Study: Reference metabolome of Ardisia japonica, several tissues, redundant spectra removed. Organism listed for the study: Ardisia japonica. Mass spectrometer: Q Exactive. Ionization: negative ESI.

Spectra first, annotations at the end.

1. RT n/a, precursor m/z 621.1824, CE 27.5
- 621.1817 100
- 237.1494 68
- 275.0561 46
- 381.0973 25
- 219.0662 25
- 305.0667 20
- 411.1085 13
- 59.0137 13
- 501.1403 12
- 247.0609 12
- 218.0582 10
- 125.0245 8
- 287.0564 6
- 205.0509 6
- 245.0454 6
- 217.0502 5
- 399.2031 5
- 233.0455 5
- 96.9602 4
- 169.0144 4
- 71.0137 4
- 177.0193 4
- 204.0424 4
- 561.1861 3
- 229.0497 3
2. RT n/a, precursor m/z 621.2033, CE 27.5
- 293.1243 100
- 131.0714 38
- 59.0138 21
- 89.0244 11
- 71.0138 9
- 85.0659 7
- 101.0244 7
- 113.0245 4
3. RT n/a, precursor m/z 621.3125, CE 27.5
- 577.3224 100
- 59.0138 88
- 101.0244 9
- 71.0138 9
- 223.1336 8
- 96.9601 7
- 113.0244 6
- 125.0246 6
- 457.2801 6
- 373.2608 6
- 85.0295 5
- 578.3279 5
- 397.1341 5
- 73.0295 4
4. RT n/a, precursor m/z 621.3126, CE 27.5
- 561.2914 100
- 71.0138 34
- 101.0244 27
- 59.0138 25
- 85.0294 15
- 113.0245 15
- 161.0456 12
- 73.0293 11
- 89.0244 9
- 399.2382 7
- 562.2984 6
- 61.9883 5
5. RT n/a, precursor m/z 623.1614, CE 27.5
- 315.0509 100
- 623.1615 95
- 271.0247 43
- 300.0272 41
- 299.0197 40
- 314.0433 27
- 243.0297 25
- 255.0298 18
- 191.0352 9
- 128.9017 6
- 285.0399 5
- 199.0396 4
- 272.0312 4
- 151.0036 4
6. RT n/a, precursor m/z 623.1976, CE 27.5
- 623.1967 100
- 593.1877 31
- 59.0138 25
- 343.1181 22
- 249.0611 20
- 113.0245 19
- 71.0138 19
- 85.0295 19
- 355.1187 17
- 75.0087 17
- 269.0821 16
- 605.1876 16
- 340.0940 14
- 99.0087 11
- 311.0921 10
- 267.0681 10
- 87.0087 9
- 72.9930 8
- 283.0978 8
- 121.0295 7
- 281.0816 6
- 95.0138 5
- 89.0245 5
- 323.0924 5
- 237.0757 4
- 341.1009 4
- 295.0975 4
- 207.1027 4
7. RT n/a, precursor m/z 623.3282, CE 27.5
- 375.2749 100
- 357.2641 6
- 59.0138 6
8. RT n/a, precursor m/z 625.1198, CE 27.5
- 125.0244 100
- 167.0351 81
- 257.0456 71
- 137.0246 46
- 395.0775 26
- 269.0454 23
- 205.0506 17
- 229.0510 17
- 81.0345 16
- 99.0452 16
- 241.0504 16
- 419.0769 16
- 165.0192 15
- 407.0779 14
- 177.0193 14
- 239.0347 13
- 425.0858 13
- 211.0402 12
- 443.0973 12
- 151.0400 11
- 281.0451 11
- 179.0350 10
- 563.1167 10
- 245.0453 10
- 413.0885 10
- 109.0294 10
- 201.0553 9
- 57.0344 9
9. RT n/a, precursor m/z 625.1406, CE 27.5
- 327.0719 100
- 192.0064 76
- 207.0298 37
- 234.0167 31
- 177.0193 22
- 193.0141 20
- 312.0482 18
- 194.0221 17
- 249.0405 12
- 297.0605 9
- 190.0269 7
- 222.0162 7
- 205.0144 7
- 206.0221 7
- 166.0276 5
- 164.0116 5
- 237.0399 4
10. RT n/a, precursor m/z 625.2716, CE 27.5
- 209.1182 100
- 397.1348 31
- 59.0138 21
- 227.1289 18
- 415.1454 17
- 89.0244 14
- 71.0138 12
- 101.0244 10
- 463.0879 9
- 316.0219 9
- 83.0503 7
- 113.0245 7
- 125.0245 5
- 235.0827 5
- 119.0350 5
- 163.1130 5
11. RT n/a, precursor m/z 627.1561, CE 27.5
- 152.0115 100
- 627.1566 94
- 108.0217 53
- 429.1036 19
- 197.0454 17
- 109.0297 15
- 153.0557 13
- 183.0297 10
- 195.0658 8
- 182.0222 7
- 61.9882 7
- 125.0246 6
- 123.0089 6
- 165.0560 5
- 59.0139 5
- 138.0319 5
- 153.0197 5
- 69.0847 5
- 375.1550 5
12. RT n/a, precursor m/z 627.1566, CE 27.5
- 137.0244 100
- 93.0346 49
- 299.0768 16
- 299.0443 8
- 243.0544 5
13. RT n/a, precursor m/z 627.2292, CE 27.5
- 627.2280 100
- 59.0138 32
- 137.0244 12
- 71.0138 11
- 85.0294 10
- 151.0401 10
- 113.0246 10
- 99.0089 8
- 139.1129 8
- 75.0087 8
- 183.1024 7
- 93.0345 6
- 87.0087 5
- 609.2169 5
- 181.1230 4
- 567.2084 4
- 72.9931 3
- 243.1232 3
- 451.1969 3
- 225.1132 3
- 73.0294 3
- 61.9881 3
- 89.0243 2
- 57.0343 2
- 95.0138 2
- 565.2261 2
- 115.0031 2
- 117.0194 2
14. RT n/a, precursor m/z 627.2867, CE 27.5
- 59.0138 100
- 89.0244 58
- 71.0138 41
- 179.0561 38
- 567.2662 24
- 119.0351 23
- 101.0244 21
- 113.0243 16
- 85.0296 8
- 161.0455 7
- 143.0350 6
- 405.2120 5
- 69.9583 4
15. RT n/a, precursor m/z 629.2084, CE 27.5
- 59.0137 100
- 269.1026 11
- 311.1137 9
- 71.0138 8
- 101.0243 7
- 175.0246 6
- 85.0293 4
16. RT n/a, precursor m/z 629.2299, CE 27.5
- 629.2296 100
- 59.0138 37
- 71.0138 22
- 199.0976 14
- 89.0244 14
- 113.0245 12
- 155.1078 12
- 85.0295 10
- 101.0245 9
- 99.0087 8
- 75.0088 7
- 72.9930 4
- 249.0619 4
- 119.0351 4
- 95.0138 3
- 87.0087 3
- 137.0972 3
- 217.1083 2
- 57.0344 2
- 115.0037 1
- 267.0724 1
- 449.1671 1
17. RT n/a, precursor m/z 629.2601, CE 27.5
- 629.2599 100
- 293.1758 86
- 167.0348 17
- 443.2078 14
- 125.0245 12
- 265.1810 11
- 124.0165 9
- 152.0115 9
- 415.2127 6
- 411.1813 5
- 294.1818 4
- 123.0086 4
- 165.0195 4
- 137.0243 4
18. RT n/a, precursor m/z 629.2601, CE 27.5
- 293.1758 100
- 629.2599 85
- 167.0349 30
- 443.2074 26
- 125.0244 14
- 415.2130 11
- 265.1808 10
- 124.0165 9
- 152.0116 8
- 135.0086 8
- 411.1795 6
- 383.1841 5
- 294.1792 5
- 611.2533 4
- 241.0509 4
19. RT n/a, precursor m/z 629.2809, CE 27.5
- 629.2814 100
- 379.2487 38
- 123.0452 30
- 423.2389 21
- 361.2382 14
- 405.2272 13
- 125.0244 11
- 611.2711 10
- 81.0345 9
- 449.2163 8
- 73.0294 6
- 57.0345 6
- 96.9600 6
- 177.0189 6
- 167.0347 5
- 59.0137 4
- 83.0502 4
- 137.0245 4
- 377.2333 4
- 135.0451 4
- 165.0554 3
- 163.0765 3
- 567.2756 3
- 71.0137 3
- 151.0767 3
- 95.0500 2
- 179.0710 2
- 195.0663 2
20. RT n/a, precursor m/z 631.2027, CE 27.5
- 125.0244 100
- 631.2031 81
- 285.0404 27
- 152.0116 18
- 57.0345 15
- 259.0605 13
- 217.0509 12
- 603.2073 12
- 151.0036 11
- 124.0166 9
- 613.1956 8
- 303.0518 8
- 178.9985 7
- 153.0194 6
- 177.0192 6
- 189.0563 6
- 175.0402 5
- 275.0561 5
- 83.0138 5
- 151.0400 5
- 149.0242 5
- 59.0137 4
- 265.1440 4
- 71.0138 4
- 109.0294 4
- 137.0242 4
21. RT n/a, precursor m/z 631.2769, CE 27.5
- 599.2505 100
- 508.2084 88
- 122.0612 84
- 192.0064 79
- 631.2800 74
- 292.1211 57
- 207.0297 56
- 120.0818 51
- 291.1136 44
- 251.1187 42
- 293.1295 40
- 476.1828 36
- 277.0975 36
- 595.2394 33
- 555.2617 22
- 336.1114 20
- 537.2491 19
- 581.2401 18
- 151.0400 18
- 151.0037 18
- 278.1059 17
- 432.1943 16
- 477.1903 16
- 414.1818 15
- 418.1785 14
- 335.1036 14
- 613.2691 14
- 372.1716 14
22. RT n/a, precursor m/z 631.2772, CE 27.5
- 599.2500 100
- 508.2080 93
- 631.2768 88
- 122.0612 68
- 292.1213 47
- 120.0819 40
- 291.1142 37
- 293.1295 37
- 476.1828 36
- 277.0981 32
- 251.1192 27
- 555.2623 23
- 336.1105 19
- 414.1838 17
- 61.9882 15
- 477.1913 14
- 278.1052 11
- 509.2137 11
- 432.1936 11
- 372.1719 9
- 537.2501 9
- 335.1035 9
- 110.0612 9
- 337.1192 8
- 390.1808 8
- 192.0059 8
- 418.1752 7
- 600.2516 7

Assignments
1 (621.1824): C29H33O15-; most likely C29H34O15 as [M-H]-. No structure assigned.
Annotated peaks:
621.1817 C29H33O15- precursor
501.1403 C25H25O11-
411.1085 C22H19O8-
381.0973 C21H17O7-
305.0667 C15H13O7-
287.0564 C15H11O6-
275.0561 C14H11O6-
247.0609 C13H11O5-
245.0454 C13H9O5-
237.1494 C14H21O3-
233.0455 C12H9O5-
219.0662 C12H11O4-
218.0582 C12H10O4-•
217.0502 C12H9O4-
205.0509 C11H9O4-
177.0193 C9H5O4-
169.0144 C7H5O5-
125.0245 C6H5O3-
71.0137 C3H3O2-
59.0137 C2H3O2-
2 (621.2033): The ion is C26H37O17-. Estimated probability 0.96.
Annotated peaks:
293.1243 C12H21O8-
131.0714 C6H11O3-
113.0245 C5H5O3-
101.0244 C4H5O3-
89.0244 C3H5O3-
85.0659 C5H9O-
71.0138 C3H3O2-
59.0138 C2H3O2-
3 (621.3125): The ion is C29H49O14-.
Annotated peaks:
577.3224 C28H49O12-
457.2801 C24H41O8-
397.1341 C15H25O12-
373.2608 C20H37O6-
223.1336 C13H19O3-
125.0246 C6H5O3-
113.0244 C5H5O3-
101.0244 C4H5O3-
85.0295 C4H5O2-
73.0295 C3H5O2-
71.0138 C3H3O2-
59.0138 C2H3O2-
4 (621.3126): The ion is C29H49O14-. Estimated probability 0.91.
Annotated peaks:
561.2914 C27H45O12-
399.2382 C21H35O7-
161.0456 C6H9O5-
113.0245 C5H5O3-
101.0244 C4H5O3-
89.0244 C3H5O3-
85.0294 C4H5O2-
73.0293 C3H5O2-
71.0138 C3H3O2-
59.0138 C2H3O2-
5 (623.1614): Putatively isorhamnetin-3-O-rutinoside (C28H32O16, [M-H]-): COc1cc(-c2oc3cc(O)cc(O)c3c(=O)c2OC2OC(COC3OC(C)C(O)C(O)C3O)C(O)C(O)C2O)ccc1O Alternative with the same formula: COc1cc(-c2oc3cc(O)cc(O)c3c(=O)c2OCC2OC(OC3OC(C)C(O)C(O)C3O)C(O)C(O)C2O)ccc1O. Compound class: Flavonoids.
Annotated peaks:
623.1615 C28H31O16- precursor
315.0509 C16H11O7-
314.0433 C16H10O7-•
300.0272 C15H8O7-•
285.0399 C15H9O6-
243.0297 C13H7O5-
199.0396 C12H7O3-
6 (623.1976): C29H35O15-; most likely C29H36O15 as [M-H]-. No structure assigned.
Annotated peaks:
623.1967 C29H35O15- precursor
605.1876 C29H33O14-
593.1877 C28H33O14-
355.1187 C20H19O6-
343.1181 C19H19O6-
323.0924 C19H15O5-
311.0921 C18H15O5-
295.0975 C18H15O4-
283.0978 C17H15O4-
281.0816 C17H13O4-
269.0821 C16H13O4-
249.0611 C9H13O8-
207.1027 C12H15O3-
121.0295 C7H5O2-
113.0245 C5H5O3-
99.0087 C4H3O3-
95.0138 C5H3O2-
89.0245 C3H5O3-
87.0087 C3H3O3-
85.0295 C4H5O2-
75.0087 C2H3O3-
72.9930 C2HO3-
71.0138 C3H3O2-
59.0138 C2H3O2-
7 (623.3282): Best ion formula, uncertain: C29H51O14-. Estimated probability 0.82.
Annotated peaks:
375.2749 C20H39O6-
357.2641 C20H37O5-
59.0138 C2H3O2-
8 (625.1198): C30H25O15-; most likely C30H26O15 as [M-H]-. No structure assigned. Estimated probability 0.99.
Annotated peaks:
443.0973 C22H19O10-
419.0769 C23H15O8-
413.0885 C21H17O9-
407.0779 C22H15O8-
395.0775 C21H15O8-
281.0451 C16H9O5-
269.0454 C15H9O5-
257.0456 C14H9O5-
245.0453 C13H9O5-
241.0504 C14H9O4-
229.0510 C13H9O4-
211.0402 C13H7O3-
205.0506 C11H9O4-
201.0553 C12H9O3-
179.0350 C9H7O4-
177.0193 C9H5O4-
167.0351 C8H7O4-
165.0192 C8H5O4-
151.0400 C8H7O3-
137.0246 C7H5O3-
125.0244 C6H5O3-
109.0294 C6H5O2-
99.0452 C5H7O2-
81.0345 C5H5O-
57.0344 C3H5O-
9 (625.1406): C27H29O17-; most likely C27H30O17 as [M-H]-. No structure assigned. Estimated probability 0.84.
Annotated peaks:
327.0719 C14H15O9-
312.0482 C13H12O9-•
249.0405 C12H9O6-
237.0399 C11H9O6-
234.0167 C11H6O6-•
207.0298 C10H7O5-
194.0221 C9H6O5-•
193.0141 C9H5O5-
177.0193 C9H5O4-
10 (625.2716): The ion is C27H45O16-. Estimated probability 0.98.
Annotated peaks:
415.1454 C15H27O13-
397.1348 C15H25O12-
235.0827 C9H15O7-
227.1289 C12H19O4-
209.1182 C12H17O3-
163.1130 C11H15O-
125.0245 C6H5O3-
119.0350 C4H7O4-
113.0245 C5H5O3-
101.0244 C4H5O3-
89.0244 C3H5O3-
83.0503 C5H7O-
71.0138 C3H3O2-
59.0138 C2H3O2-
11 (627.1561): C27H31O17-; most likely C27H32O17 as [M-H]-. No structure assigned. Class: Tannins.
Annotated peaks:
627.1566 C27H31O17- precursor
429.1036 C18H21O12-
197.0454 C9H9O5-
195.0658 C10H11O4-
183.0297 C8H7O5-
165.0560 C9H9O3-
153.0557 C8H9O3-
153.0197 C7H5O4-
152.0115 C7H4O4-•
125.0246 C6H5O3-
109.0297 C6H5O2-
108.0217 C6H4O2-•
59.0139 C2H3O2-
Chance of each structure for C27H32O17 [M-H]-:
COc1cc(C(=O)OCC2(O)COC(OC3C(Oc4ccc(O)c(C(=O)O)c4)OC(CO)C(O)C3O)C2O)cc(OC)c1O, p=0.22
none of these, p=0.78
12 (627.1566): C27H31O17-; most likely C27H32O17 as [M-H]-. No structure assigned. Estimated probability 0.99.
Annotated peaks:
299.0768 C13H15O8-
137.0244 C7H5O3-
93.0346 C6H5O-
13 (627.2292): The ion is C29H39O15-. Estimated probability 0.97.
Annotated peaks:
627.2280 C29H39O15- precursor
567.2084 C27H35O13-
451.1969 C23H31O9-
243.1232 C12H19O5-
225.1132 C12H17O4-
183.1024 C10H15O3-
181.1230 C11H17O2-
151.0401 C8H7O3-
139.1129 C9H15O-
137.0244 C7H5O3-
117.0194 C4H5O4-
115.0031 C4H3O4-
113.0246 C5H5O3-
99.0089 C4H3O3-
95.0138 C5H3O2-
93.0345 C6H5O-
89.0243 C3H5O3-
87.0087 C3H3O3-
85.0294 C4H5O2-
75.0087 C2H3O3-
73.0294 C3H5O2-
72.9931 C2HO3-
71.0138 C3H3O2-
59.0138 C2H3O2-
57.0343 C3H5O-
14 (627.2867): The ion is C27H47O16-. Estimated probability 0.96.
Annotated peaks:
567.2662 C25H43O14-
405.2120 C19H33O9-
179.0561 C6H11O6-
161.0455 C6H9O5-
143.0350 C6H7O4-
119.0351 C4H7O4-
113.0243 C5H5O3-
101.0244 C4H5O3-
89.0244 C3H5O3-
85.0296 C4H5O2-
71.0138 C3H3O2-
59.0138 C2H3O2-
15 (629.2084): The ion is C28H37O16-.
Annotated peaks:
311.1137 C15H19O7-
269.1026 C13H17O6-
175.0246 C6H7O6-
101.0243 C4H5O3-
85.0293 C4H5O2-
71.0138 C3H3O2-
59.0137 C2H3O2-
16 (629.2299): C25H41O18-; most likely C25H42O18 as [M-H]-. No structure assigned.
Annotated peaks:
629.2296 C25H41O18- precursor
449.1671 C19H29O12-
267.0724 C9H15O9-
249.0619 C9H13O8-
217.1083 C10H17O5-
199.0976 C10H15O4-
155.1078 C9H15O2-
137.0972 C9H13O-
119.0351 C4H7O4-
115.0037 C4H3O4-
113.0245 C5H5O3-
101.0245 C4H5O3-
99.0087 C4H3O3-
95.0138 C5H3O2-
89.0244 C3H5O3-
87.0087 C3H3O3-
85.0295 C4H5O2-
75.0088 C2H3O3-
72.9930 C2HO3-
71.0138 C3H3O2-
59.0138 C2H3O2-
57.0344 C3H5O-
17 (629.2601): C33H41O12-; most likely C33H42O12 as [M-H]-. No structure assigned. Estimated probability 0.97.
Annotated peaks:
629.2599 C33H41O12- precursor
443.2078 C25H31O7-
415.2127 C24H31O6-
411.1813 C24H27O6-
293.1758 C17H25O4-
265.1810 C16H25O3-
167.0348 C8H7O4-
165.0195 C8H5O4-
152.0115 C7H4O4-•
137.0243 C7H5O3-
125.0245 C6H5O3-
124.0165 C6H4O3-•
18 (629.2601): C33H41O12-; most likely C33H42O12 as [M-H]-. No structure assigned. Estimated probability 0.97.
Annotated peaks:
629.2599 C33H41O12- precursor
443.2074 C25H31O7-
415.2130 C24H31O6-
293.1758 C17H25O4-
265.1808 C16H25O3-
241.0509 C14H9O4-
167.0349 C8H7O4-
125.0244 C6H5O3-
19 (629.2809): Best ion formula, uncertain: C30H45O14-. Estimated probability 0.87.
Annotated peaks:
629.2814 C30H45O14- precursor
611.2711 C30H43O13-
423.2389 C23H35O7-
405.2272 C23H33O6-
379.2487 C22H35O5-
377.2333 C22H33O5-
361.2382 C22H33O4-
195.0663 C10H11O4-
179.0710 C10H11O3-
177.0189 C9H5O4-
167.0347 C8H7O4-
165.0554 C9H9O3-
163.0765 C10H11O2-
151.0767 C9H11O2-
137.0245 C7H5O3-
135.0451 C8H7O2-
125.0244 C6H5O3-
123.0452 C7H7O2-
95.0500 C6H7O-
83.0502 C5H7O-
81.0345 C5H5O-
73.0294 C3H5O2-
71.0137 C3H3O2-
59.0137 C2H3O2-
57.0345 C3H5O-
Chance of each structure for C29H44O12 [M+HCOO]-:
Ouabain, CC1OC(OC2CC(O)C3(CO)C4C(O)CC5(C)C(C6=CC(=O)OC6)CCC5(O)C4CCC3(O)C2)C(O)C(O)C1O, p=0.10
none of these, p=0.90
20 (631.2027): C31H35O14-; most likely C31H36O14 as [M-H]-. No structure assigned. Class: Flavonoids. Estimated probability 0.96.
Annotated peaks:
631.2031 C31H35O14- precursor
603.2073 C30H35O13-
303.0518 C15H11O7-
285.0404 C15H9O6-
275.0561 C14H11O6-
265.1440 C15H21O4-
259.0605 C14H11O5-
217.0509 C12H9O4-
189.0563 C11H9O3-
177.0192 C9H5O4-
175.0402 C10H7O3-
153.0194 C7H5O4-
152.0116 C7H4O4-•
151.0400 C8H7O3-
149.0242 C8H5O3-
137.0242 C7H5O3-
125.0244 C6H5O3-
109.0294 C6H5O2-
83.0138 C4H3O2-
71.0138 C3H3O2-
59.0137 C2H3O2-
57.0345 C3H5O-
21 (631.2769): C34H39N4O8-; most likely C34H40N4O8 as [M-H]-. No structure assigned. Estimated probability 0.92.
Annotated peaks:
631.2800 C34H39N4O8- precursor
613.2691 C34H37N4O7-
599.2505 C33H35N4O7-
581.2401 C33H33N4O6-
555.2617 C32H35N4O5-
537.2491 C31H37O8-
508.2084 C27H30N3O7-
477.1903 C26H27N3O6-•
476.1828 C26H26N3O6-
414.1818 C25H24N3O3-
372.1716 C23H22N3O2-
336.1114 C19H16N2O4-•
335.1036 C19H15N2O4-
293.1295 C18H17N2O2-
292.1211 C18H16N2O2-•
291.1136 C18H15N2O2-
278.1059 C17H14N2O2-•
277.0975 C17H13N2O2-
251.1187 C16H15N2O-
207.0297 C10H7O5-
151.0400 C8H7O3-
122.0612 C7H8NO-
120.0818 C8H10N-
Chance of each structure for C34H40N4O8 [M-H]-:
C=CC1=C(C)C(Cc2[nH]c(C3c4[nH]c(CC5NC(=O)C(C)=C5CCO)c(C)c4C(=O)C3C(=O)OC)c(CCC(=O)O)c2C)NC1=O, p=0.08
C=CC1=C(C)C(C(O)c2[nH]c(C3c4[nH]c(CC5NC(=O)C(C)=C5CC)c(C)c4C(=O)C3C(=O)OC)c(CCC(=O)O)c2C)NC1=O (in silico), p=0.03
none of these, p=0.89
22 (631.2772): The ion is C34H39N4O8-. Class: Tetrapyrroles and derivatives.
Annotated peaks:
631.2768 C34H39N4O8- precursor
599.2500 C33H35N4O7-
555.2623 C32H35N4O5-
508.2080 C27H30N3O7-
477.1913 C28H29O7-
476.1828 C26H26N3O6-
432.1936 C25H26N3O4-
372.1719 C23H22N3O2-
337.1192 C19H17N2O4-
335.1035 C19H15N2O4-
293.1295 C18H17N2O2-
292.1213 C18H16N2O2-•
291.1142 C18H15N2O2-
277.0981 C17H13N2O2-
251.1192 C16H15N2O-
122.0612 C7H8NO-
120.0819 C8H10N-
110.0612 C6H8NO-
